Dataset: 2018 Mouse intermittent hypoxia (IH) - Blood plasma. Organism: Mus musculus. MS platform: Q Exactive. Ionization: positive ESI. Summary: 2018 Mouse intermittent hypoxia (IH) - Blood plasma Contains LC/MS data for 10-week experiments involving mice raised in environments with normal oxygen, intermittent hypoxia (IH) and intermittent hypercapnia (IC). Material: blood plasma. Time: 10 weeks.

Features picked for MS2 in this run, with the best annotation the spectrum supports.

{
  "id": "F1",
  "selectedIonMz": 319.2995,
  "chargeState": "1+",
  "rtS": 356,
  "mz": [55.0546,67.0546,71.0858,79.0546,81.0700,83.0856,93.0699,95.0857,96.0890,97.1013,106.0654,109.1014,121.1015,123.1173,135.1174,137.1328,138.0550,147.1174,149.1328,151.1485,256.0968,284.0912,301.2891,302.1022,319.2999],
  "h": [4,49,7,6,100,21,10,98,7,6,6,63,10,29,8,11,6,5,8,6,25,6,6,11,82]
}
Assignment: The ion is C22H39O+. Class: Fatty Acyls. (p = 1.00).
Assigned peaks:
- 55.0546 C4H7+
- 67.0546 C5H7+
- 71.0858 C5H11+
- 79.0546 C6H7+
- 81.0700 C6H9+
- 83.0856 C6H11+
- 93.0699 C7H9+
- 95.0857 C7H11+
- 97.1013 C7H13+
- 109.1014 C8H13+
- 121.1015 C9H13+ loss of C13H26O
- 123.1173 C9H15+ loss of C13H24O
- 135.1174 C10H15+ loss of C12H24O
- 137.1328 C10H17+ loss of C12H22O
- 147.1174 C11H15+ loss of C11H24O
- 149.1328 C11H17+ loss of C11H22O
- 151.1485 C11H19+ loss of C11H20O
- 301.2891 C22H37+ loss of H2O
- 319.2999 C22H39O+ (precursor)

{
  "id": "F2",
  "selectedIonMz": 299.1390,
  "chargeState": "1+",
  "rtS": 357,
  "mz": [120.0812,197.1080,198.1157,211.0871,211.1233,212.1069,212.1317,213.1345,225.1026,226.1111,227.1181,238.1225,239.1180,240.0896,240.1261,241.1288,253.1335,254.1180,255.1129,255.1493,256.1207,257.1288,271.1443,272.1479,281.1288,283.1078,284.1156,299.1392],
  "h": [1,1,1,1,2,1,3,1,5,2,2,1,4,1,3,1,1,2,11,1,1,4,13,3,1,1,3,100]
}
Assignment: Best ion formula, uncertain: C17H19N2O3+. (p = 0.52).
Assigned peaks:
- 120.0812 C8H10N+ loss of C9H9NO3
- 197.1080 C13H13N2+ loss of C4H6O3
- 211.0871 C13H11N2O+ loss of C4H8O2
- 211.1233 C14H15N2+ loss of C3H4O3
- 212.1069 C14H14NO+ loss of C3H5NO2
- 212.1317 C14H16N2+•
- 225.1026 C14H13N2O+ loss of C3H6O2
- 226.1111 C14H14N2O+•
- 227.1181 C14H15N2O+ loss of C3H4O2
- 238.1225 C16H16NO+ loss of CH3NO2
- 239.1180 C15H15N2O+ loss of C2H4O2
- 240.1261 C15H16N2O+•
- 253.1335 C16H17N2O+ loss of CH2O2
- 254.1180 C16H16NO2+ loss of CH3NO
- 255.1129 C15H15N2O2+ loss of C2H4O
- 255.1493 C16H19N2O+ loss of CO2
- 257.1288 C15H17N2O2+ loss of C2H2O
- 271.1443 C16H19N2O2+ loss of CO
- 281.1288 C17H17N2O2+ loss of H2O
- 283.1078 C16H15N2O3+ loss of CH4
- 284.1156 C16H16N2O3+•
- 299.1392 C17H19N2O3+ (precursor)

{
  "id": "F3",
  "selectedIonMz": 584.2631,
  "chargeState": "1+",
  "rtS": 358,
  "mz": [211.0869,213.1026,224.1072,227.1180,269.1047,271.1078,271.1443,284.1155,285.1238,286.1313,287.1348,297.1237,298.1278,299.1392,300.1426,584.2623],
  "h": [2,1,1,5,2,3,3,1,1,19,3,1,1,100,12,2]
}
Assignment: Not annotated.

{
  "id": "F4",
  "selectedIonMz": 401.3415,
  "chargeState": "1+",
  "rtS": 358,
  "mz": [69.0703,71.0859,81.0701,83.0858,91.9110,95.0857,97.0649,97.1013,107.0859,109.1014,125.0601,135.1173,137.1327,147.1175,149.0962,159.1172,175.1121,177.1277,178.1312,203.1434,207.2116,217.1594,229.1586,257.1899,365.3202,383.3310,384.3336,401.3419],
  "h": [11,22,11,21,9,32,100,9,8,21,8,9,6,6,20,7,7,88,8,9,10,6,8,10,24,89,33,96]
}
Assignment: [M+H]+ of C27H44O2. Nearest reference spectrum 7-alpha-hydroxy-4-cholesten-3-one, CC(C)CCCC(C)C1CCC2C3C(O)CC4=CC(=O)CCC4(C)C3CCC12C; the fit is partial, so an isomer is as likely.
Assigned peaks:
- 71.0859 C5H11+
- 81.0701 C6H9+
- 83.0858 C6H11+
- 95.0857 C7H11+
- 97.0649 C6H9O+
- 107.0859 C8H11+
- 109.1014 C8H13+
- 125.0601 C7H9O2+
- 135.1173 C10H15+
- 137.1327 C10H17+
- 149.0962 C10H13O+
- 175.1121 C12H15O+
- 177.1277 C12H17O+
- 203.1434 C14H19O+ loss of C13H26O
- 207.2116 C15H27+ loss of C12H18O2
- 217.1594 C15H21O+ loss of C12H24O
- 229.1586 C16H21O+ loss of C11H24O
- 257.1899 C18H25O+ loss of C9H20O
- 365.3202 C27H41+ loss of 2 H2O
- 383.3310 C27H43O+ loss of H2O
- 401.3419 C27H45O2+ (precursor)

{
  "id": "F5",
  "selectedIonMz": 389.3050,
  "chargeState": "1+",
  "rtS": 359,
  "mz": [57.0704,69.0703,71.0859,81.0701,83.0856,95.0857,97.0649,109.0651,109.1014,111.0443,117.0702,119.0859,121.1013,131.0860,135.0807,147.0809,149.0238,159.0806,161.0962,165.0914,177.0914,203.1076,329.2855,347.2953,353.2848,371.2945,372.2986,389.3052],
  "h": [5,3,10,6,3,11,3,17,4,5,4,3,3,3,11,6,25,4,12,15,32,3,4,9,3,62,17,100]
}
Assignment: The ion is C25H41O3+. (p = 0.98).
Assigned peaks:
- 57.0704 C4H9+
- 69.0703 C5H9+
- 71.0859 C5H11+
- 81.0701 C6H9+
- 83.0856 C6H11+
- 95.0857 C7H11+
- 97.0649 C6H9O+
- 109.0651 C7H9O+
- 109.1014 C8H13+
- 111.0443 C6H7O2+
- 117.0702 C9H9+
- 119.0859 C9H11+
- 121.1013 C9H13+
- 131.0860 C10H11+
- 135.0807 C9H11O+
- 147.0809 C10H11O+
- 149.0238 C8H5O3+
- 159.0806 C11H11O+
- 161.0962 C11H13O+
- 165.0914 C10H13O2+
- 177.0914 C11H13O2+
- 203.1076 C13H15O2+ loss of C12H26O
- 329.2855 C23H37O+ loss of C2H4O2
- 347.2953 C23H39O2+ loss of C2H2O
- 353.2848 C25H37O+ loss of 2 H2O
- 371.2945 C25H39O2+ loss of H2O
- 389.3052 C25H41O3+ (precursor)

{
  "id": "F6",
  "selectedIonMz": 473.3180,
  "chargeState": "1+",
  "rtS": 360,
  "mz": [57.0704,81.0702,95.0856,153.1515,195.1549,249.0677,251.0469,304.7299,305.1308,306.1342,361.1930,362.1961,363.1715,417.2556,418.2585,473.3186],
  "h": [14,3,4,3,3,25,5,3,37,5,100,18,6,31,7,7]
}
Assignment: Ion C29H46O3P+, likely [M+H]+ of C29H45O3P; structure open. (p = 0.93).
Assigned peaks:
- 57.0704 C4H9+
- 249.0677 C13H14O3P+
- 305.1308 C17H22O3P+ loss of C12H24
- 361.1930 C21H30O3P+ loss of C8H16
- 417.2556 C25H38O3P+ loss of C4H8
- 473.3186 C29H46O3P+ (precursor)
Chance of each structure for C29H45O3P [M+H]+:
- CC(C)(C)c1ccc(OP(C)(=O)Oc2ccc(C(C)(C)C)cc2C(C)(C)C)c(C(C)(C)C)c1, p=0.25
- bis(2,4-ditert-butylphenyl) methyl phosphite, COP(Oc1ccc(C(C)(C)C)cc1C(C)(C)C)Oc1ccc(C(C)(C)C)cc1C(C)(C)C, p=0.14
- Cc1cc(C(C)(C)C)c(OP(O)Oc2ccc(C(C)(C)C)cc2C(C)(C)C)c(C(C)(C)C)c1, p=0.11
- something else, p=0.50

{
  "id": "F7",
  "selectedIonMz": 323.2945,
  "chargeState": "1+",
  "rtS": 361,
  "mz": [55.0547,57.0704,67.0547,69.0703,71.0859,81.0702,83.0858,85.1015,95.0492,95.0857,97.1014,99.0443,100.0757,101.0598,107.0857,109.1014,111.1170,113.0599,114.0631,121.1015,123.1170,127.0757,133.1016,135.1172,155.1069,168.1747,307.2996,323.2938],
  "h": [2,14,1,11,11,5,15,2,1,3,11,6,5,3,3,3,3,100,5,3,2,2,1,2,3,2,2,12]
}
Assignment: The ion is C21H39O2+. (p = 1.00).
Assigned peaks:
- 57.0704 C4H9+
- 69.0703 C5H9+
- 71.0859 C5H11+
- 81.0702 C6H9+
- 83.0858 C6H11+
- 97.1014 C7H13+
- 99.0443 C5H7O2+
- 113.0599 C6H9O2+
- 323.2938 C21H39O2+ (precursor)

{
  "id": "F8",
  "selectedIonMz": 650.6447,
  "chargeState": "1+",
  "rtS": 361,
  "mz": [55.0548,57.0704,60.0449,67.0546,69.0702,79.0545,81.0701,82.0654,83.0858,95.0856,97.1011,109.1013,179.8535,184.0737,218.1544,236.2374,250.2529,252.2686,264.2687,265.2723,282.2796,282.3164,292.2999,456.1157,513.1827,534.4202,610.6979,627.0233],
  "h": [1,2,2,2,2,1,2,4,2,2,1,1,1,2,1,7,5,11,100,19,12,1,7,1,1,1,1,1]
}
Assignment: Fragments are those of a ceramide. Mass fits Cer 18:1;O2/24:0, C42H83NO3, as [M+H]+.
Assigned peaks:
- 82.0654 C5H8N+
- 236.2374 C16H30N+
- 250.2529 C17H32N+
- 252.2686 C17H34N+
- 264.2687 C18H34N+
- 282.2796 C18H36NO+
- 292.2999 C20H38N+

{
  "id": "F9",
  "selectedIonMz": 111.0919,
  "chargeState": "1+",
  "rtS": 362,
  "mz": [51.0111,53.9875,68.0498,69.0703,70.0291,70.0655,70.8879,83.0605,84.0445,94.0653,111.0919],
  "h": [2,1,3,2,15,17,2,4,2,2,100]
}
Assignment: The ion is C6H11N2+. (p = 0.97).
Assigned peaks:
- 51.0111 C3HN+•
- 68.0498 C4H6N+ loss of C2H5N
- 69.0703 C5H9+ loss of CH2N2
- 70.0655 C4H8N+ loss of C2H3N
- 83.0605 C4H7N2+ loss of C2H4
- 94.0653 C6H8N+ loss of NH3
- 111.0919 C6H11N2+ (precursor)

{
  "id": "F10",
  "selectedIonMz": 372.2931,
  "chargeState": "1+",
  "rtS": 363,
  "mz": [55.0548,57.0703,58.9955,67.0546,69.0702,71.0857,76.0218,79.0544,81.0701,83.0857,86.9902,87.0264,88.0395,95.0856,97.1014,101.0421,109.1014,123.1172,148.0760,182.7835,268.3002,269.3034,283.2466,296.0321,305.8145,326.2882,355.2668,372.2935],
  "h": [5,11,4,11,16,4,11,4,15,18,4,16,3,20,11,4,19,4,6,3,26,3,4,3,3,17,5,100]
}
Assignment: Ion C21H42NO2S+, likely [M+H]+ of C21H41NO2S; structure open. Class: Carboxylic acids and derivatives. (p = 0.89).
Assigned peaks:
- 55.0548 C4H7+
- 57.0703 C4H9+
- 58.9955 C2H3S+
- 67.0546 C5H7+
- 69.0702 C5H9+
- 71.0857 C5H11+
- 76.0218 C2H6NS+
- 79.0544 C6H7+
- 81.0701 C6H9+
- 83.0857 C6H11+
- 86.9902 C3H3OS+
- 87.0264 C4H7S+
- 88.0395 C3H6NO2+
- 95.0856 C7H11+
- 97.1014 C7H13+
- 101.0421 C5H9S+
- 109.1014 C8H13+
- 123.1172 C9H15+
- 268.3002 C18H38N+ loss of C3H4O2S
- 283.2466 C18H35S+ loss of C3H7NO2
- 326.2882 C20H40NS+ loss of CH2O2
- 355.2668 C21H39O2S+ loss of NH3
- 372.2935 C21H42NO2S+ (precursor)
Chance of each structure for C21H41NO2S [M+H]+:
- CCCCCCCCCCCCCCCCCC1NC(C(=O)O)CS1 (in silico), p=0.20
- something else, p=0.80

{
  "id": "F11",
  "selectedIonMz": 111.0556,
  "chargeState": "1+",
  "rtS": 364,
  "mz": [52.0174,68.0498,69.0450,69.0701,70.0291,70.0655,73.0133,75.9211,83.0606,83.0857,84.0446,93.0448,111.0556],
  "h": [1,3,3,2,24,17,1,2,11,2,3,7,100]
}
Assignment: The ion is C5H7N2O+. (p = 1.00).
Assigned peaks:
- 52.0174 C3H2N+ loss of C2H5NO
- 68.0498 C4H6N+ loss of HNCO
- 69.0450 C3H5N2+ loss of C2H2O
- 70.0291 C3H4NO+ loss of C2H3N
- 83.0606 C4H7N2+ loss of CO
- 84.0446 C4H6NO+ loss of HCN
- 93.0448 C5H5N2+ loss of H2O
- 111.0556 C5H7N2O+ (precursor)

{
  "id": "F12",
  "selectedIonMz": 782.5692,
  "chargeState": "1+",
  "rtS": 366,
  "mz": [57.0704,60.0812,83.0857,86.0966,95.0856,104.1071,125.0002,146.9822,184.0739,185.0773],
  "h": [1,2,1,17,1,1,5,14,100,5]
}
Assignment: The ion is C42H82NNaO8P+. Class: Glycerophospholipids. (p = 0.95).
Assigned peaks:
- 86.0966 C5H12N+
- 146.9822 C2H5NaO4P+

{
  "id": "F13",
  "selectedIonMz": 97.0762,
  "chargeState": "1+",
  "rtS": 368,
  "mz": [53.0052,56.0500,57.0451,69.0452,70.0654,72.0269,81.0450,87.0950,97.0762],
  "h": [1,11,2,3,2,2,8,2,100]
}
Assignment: The ion is C5H9N2+. (p = 1.00).
Assigned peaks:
- 56.0500 C3H6N+ loss of C2H3N
- 57.0451 C2H5N2+ loss of C3H4
- 69.0452 C3H5N2+ loss of C2H4
- 70.0654 C4H8N+ loss of HCN
- 81.0450 C4H5N2+ loss of CH4
- 97.0762 C5H9N2+ (precursor)

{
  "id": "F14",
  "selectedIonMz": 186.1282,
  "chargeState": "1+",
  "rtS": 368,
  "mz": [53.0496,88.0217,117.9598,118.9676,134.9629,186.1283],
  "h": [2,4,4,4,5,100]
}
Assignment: Unassigned.

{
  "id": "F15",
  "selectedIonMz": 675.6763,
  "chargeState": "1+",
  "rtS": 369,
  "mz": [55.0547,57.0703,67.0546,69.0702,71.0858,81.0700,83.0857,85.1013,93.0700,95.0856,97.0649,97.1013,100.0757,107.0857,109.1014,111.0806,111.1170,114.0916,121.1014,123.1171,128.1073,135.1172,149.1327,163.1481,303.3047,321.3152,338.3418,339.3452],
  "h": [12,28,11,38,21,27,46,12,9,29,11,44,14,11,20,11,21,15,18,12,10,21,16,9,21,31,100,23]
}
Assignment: The ion is C44H87N2O2+. Class: Fatty Acyls. (p = 0.99).
Assigned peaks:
- 55.0547 C4H7+
- 57.0703 C4H9+
- 67.0546 C5H7+
- 69.0702 C5H9+
- 71.0858 C5H11+
- 81.0700 C6H9+
- 83.0857 C6H11+
- 85.1013 C6H13+
- 93.0700 C7H9+
- 95.0856 C7H11+
- 97.0649 C6H9O+
- 97.1013 C7H13+
- 100.0757 C5H10NO+
- 107.0857 C8H11+
- 109.1014 C8H13+
- 111.0806 C7H11O+
- 111.1170 C8H15+
- 114.0916 C6H12NO+
- 121.1014 C9H13+
- 123.1171 C9H15+
- 128.1073 C7H14NO+
- 135.1172 C10H15+
- 149.1327 C11H17+
- 163.1481 C12H19+
- 303.3047 C22H39+
- 321.3152 C22H41O+
- 338.3418 C22H44NO+

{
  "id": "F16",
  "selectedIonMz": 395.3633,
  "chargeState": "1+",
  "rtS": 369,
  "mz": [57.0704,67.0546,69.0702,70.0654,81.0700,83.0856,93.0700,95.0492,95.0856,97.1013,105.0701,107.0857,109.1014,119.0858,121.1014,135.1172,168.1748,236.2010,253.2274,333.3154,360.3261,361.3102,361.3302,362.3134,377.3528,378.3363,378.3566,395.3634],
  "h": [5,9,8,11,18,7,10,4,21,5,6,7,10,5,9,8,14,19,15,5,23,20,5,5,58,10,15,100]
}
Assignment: The ion is C24H47N2O2+. (p = 0.99).
Assigned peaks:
- 57.0704 C4H9+
- 67.0546 C5H7+
- 69.0702 C5H9+
- 70.0654 C4H8N+
- 81.0700 C6H9+
- 83.0856 C6H11+
- 93.0700 C7H9+
- 95.0492 C6H7O+
- 95.0856 C7H11+
- 97.1013 C7H13+
- 105.0701 C8H9+
- 107.0857 C8H11+
- 109.1014 C8H13+
- 119.0858 C9H11+
- 121.1014 C9H13+
- 135.1172 C10H15+
- 168.1748 C11H22N+
- 236.2010 C15H26NO+ loss of C9H21NO
- 253.2274 C15H29N2O+ loss of C9H18O
- 333.3154 C23H41O+ loss of CH6N2O
- 360.3261 C24H42NO+ loss of H2O + NH3
- 377.3528 C24H45N2O+ loss of H2O
- 378.3363 C24H44NO2+ loss of NH3
- 395.3634 C24H47N2O2+ (precursor)

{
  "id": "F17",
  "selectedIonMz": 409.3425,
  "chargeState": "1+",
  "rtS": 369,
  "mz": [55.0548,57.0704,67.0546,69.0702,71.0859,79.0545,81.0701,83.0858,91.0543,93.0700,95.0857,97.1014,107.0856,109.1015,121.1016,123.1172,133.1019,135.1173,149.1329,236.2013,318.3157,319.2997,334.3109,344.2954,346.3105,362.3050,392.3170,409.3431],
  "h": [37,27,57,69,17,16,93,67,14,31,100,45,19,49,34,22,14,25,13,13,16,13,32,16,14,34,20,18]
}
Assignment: The ion is C24H45N2O3+. (p = 0.95).
Assigned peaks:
- 55.0548 C4H7+
- 57.0704 C4H9+
- 67.0546 C5H7+
- 69.0702 C5H9+
- 71.0859 C5H11+
- 79.0545 C6H7+
- 81.0701 C6H9+
- 83.0858 C6H11+
- 91.0543 C7H7+
- 93.0700 C7H9+
- 95.0857 C7H11+
- 97.1014 C7H13+
- 107.0856 C8H11+
- 109.1015 C8H13+
- 121.1016 C9H13+
- 123.1172 C9H15+
- 133.1019 C10H13+
- 135.1173 C10H15+
- 149.1329 C11H17+
- 236.2013 C15H26NO+ loss of C9H19NO2
- 318.3157 C22H40N+ loss of C2H5NO3
- 319.2997 C22H39O+ loss of C2H6N2O2
- 334.3109 C22H40NO+ loss of C2H5NO2
- 344.2954 C23H38NO+ loss of CH7NO2
- 346.3105 C23H40NO+ loss of CH5NO2
- 362.3050 C23H40NO2+ loss of CH5NO
- 392.3170 C24H42NO3+ loss of NH3
- 409.3431 C24H45N2O3+ (precursor)

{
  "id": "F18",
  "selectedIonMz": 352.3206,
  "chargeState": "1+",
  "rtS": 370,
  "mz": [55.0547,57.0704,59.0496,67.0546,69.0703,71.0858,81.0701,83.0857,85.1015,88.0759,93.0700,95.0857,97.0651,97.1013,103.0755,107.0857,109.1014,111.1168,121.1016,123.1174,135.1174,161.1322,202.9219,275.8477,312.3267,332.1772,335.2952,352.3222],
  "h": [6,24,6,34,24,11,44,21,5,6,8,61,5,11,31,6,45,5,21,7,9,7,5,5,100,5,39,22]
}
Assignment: The ion is C22H42NO2+. (p = 0.98).
Assigned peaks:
- 55.0547 C4H7+
- 57.0704 C4H9+
- 59.0496 C3H7O+
- 67.0546 C5H7+
- 69.0703 C5H9+
- 71.0858 C5H11+
- 81.0701 C6H9+
- 83.0857 C6H11+
- 85.1015 C6H13+
- 93.0700 C7H9+
- 95.0857 C7H11+
- 97.0651 C6H9O+
- 97.1013 C7H13+
- 103.0755 C5H11O2+
- 107.0857 C8H11+
- 109.1014 C8H13+
- 111.1168 C8H15+
- 121.1016 C9H13+
- 123.1174 C9H15+
- 135.1174 C10H15+
- 161.1322 C12H17+ loss of C10H25NO2
- 335.2952 C22H39O2+ loss of NH3
- 352.3222 C22H42NO2+ (precursor)

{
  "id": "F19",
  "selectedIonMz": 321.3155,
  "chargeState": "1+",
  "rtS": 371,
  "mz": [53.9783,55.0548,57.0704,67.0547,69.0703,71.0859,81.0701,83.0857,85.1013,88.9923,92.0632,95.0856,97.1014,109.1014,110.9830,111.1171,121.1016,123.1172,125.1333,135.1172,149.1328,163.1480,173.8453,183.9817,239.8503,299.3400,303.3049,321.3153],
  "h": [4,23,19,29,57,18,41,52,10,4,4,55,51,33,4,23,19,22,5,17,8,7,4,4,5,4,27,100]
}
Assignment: The ion is C22H41O+. Class: Fatty Acyls. Possibly formed in the source. (p = 1.00).
Assigned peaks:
- 55.0548 C4H7+
- 57.0704 C4H9+
- 67.0547 C5H7+
- 69.0703 C5H9+
- 71.0859 C5H11+
- 81.0701 C6H9+
- 83.0857 C6H11+
- 85.1013 C6H13+
- 95.0856 C7H11+
- 97.1014 C7H13+
- 109.1014 C8H13+
- 111.1171 C8H15+
- 121.1016 C9H13+
- 123.1172 C9H15+ loss of C13H26O
- 125.1333 C9H17+ loss of C13H24O
- 135.1172 C10H15+ loss of C12H26O
- 149.1328 C11H17+ loss of C11H24O
- 163.1480 C12H19+ loss of C10H22O
- 303.3049 C22H39+ loss of H2O
- 321.3153 C22H41O+ (precursor)

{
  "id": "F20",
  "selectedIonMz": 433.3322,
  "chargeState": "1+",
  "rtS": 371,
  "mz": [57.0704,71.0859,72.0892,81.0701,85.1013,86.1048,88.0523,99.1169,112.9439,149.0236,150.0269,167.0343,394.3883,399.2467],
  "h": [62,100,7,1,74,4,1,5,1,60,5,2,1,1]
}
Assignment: The ion is C27H45O4+. Class: Benzene and substituted derivatives. (p = 1.00).
Assigned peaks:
- 57.0704 C4H9+
- 71.0859 C5H11+
- 85.1013 C6H13+
- 99.1169 C7H15+
- 149.0236 C8H5O3+

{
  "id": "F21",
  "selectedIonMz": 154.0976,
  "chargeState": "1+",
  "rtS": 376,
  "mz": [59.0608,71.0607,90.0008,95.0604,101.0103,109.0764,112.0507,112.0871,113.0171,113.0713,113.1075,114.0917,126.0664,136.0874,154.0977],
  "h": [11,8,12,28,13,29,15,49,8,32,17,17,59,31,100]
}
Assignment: The ion is C7H12N3O+. (p = 1.00).
Assigned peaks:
- 59.0608 C2H7N2+ loss of C5H5NO
- 71.0607 C3H7N2+ loss of C4H5NO
- 95.0604 C5H7N2+ loss of C2H5NO
- 109.0764 C6H9N2+ loss of CH3NO
- 112.0507 C4H6N3O+ loss of C3H6
- 112.0871 C5H10N3+ loss of C2H2O
- 113.0713 C5H9N2O+ loss of C2H3N
- 114.0917 C6H12NO+ loss of CN2
- 126.0664 C5H8N3O+ loss of C2H4
- 136.0874 C7H10N3+ loss of H2O
- 154.0977 C7H12N3O+ (precursor)

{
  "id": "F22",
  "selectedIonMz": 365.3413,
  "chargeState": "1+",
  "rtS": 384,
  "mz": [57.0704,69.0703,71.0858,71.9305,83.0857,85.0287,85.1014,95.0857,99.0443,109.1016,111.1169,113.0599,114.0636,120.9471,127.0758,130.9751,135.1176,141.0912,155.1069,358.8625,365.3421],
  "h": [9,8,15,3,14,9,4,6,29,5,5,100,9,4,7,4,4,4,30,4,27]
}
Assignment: The ion is C24H45O2+. (p = 0.98).
Assigned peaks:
- 57.0704 C4H9+
- 69.0703 C5H9+
- 71.0858 C5H11+
- 83.0857 C6H11+
- 85.0287 C4H5O2+
- 85.1014 C6H13+
- 95.0857 C7H11+
- 99.0443 C5H7O2+
- 109.1016 C8H13+
- 111.1169 C8H15+
- 113.0599 C6H9O2+
- 127.0758 C7H11O2+
- 135.1176 C10H15+
- 141.0912 C8H13O2+
- 155.1069 C9H15O2+
- 365.3421 C24H45O2+ (precursor)
